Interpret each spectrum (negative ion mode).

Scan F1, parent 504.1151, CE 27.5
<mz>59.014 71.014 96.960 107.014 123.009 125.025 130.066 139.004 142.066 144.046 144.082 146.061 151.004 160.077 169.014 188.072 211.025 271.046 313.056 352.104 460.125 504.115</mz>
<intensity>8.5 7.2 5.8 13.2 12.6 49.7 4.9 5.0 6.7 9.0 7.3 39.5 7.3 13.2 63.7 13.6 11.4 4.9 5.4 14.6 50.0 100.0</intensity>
<annotation>"C2H3O2-" "C3H3O2-" "" "" "" "C6H5O3-" "C9H8N-" "" "C10H8N-" "C9H6NO-" "C10H10N-" "C9H8NO-" "" "C10H10NO-" "C7H5O5-" "C11H10NO2-" "C9H7O6-" "C11H11O8-" "C13H13O9-" "C16H18NO8-" "C22H22NO10-" "C23H22NO12- precursor"</annotation>
Annotation?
Ion C23H22NO12-, likely [M-H]- of C23H23NO12; structure open. (p = 0.75).

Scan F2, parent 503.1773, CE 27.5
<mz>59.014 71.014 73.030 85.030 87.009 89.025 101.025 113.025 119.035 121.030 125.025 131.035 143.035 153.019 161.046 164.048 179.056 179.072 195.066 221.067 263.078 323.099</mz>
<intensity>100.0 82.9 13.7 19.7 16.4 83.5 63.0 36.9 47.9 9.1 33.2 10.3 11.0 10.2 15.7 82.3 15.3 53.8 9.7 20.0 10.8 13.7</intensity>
<annotation>"C2H3O2-" "C3H3O2-" "C3H5O2-" "C4H5O2-" "C3H3O3-" "C3H5O3-" "C4H5O3-" "C5H5O3-" "C4H7O4-" "C7H5O2-" "C6H5O3-" "C5H7O4-" "C6H7O4-" "C7H5O4-" "C6H9O5-" "C9H8O3-•" "C6H11O6-" "C10H11O3-" "C10H11O4-" "C8H13O7-" "C10H15O8-" "C12H19O10-"</annotation>
Annotation?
Ion C22H31O13-, likely [M-H]- of C22H32O13; structure open. (p = 0.99).
Candidates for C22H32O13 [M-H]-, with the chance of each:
  C=CCc1cc(OC)c(O)c(OC2OC(COC3OC(CO)C(O)C(O)C3O)C(O)C(O)C2O)c1 (in silico) (20%)
  not listed (80%)

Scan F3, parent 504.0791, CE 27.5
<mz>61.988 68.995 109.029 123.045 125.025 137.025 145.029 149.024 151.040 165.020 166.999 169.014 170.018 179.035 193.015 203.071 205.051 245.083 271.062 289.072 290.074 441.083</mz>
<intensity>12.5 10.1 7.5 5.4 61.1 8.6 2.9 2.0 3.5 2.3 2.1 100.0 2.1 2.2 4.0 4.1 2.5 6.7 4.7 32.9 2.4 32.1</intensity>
<annotation>"" "" "C6H5O2-" "C7H7O2-" "C6H5O3-" "C7H5O3-" "" "" "" "" "" "C7H5O5-" "" "" "C9H5O5-" "C12H11O3-" "" "C14H13O4-" "C15H11O5-" "C15H13O6-" "" ""</annotation>
Which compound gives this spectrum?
The ion is C22H18NO13-. (p = 0.93).

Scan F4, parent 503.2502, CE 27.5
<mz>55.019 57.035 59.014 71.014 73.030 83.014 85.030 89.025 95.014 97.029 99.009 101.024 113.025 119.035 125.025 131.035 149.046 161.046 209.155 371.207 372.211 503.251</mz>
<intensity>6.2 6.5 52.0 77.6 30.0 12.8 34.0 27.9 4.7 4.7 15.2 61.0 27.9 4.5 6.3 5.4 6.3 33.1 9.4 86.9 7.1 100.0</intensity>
<annotation>"C3H3O-" "C3H5O-" "C2H3O2-" "C3H3O2-" "C3H5O2-" "C4H3O2-" "C4H5O2-" "C3H5O3-" "C5H3O2-" "C5H5O2-" "C4H3O3-" "C4H5O3-" "C5H5O3-" "C4H7O4-" "C6H5O3-" "C5H7O4-" "C5H9O5-" "C6H9O5-" "C13H21O2-" "C19H31O7-" "" "C24H39O11- precursor"</annotation>
What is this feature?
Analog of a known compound (CC1(C)C2CC=C(COC3OC(COC4OCC(O)(CO)C4O)C(O)C(O)C3O)C1C2); mass difference +58.0419, +C3H6O. Formula C24H40O11, [M-H]-.

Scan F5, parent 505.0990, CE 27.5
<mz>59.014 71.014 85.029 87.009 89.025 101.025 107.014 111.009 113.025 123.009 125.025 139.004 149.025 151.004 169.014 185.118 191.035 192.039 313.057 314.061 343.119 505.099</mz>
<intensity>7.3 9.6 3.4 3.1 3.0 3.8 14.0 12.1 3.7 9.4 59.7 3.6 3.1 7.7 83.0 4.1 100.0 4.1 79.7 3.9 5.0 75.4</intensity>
<annotation>"C2H3O2-" "C3H3O2-" "" "" "" "" "" "C5H3O3-" "" "" "C6H5O3-" "" "" "" "C7H5O5-" "" "C10H7O4-" "" "C13H13O9-" "" "C19H19O6-" "C23H21O13- precursor"</annotation>
Identity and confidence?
The ion is C23H21O13-. (p = 1.00).

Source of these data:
Study organism: Callistemon rigidus
MS platform: Q Exactive
Data set: Reference metabolome of Callistemon rigidus, several tissues, redundant spectra removed
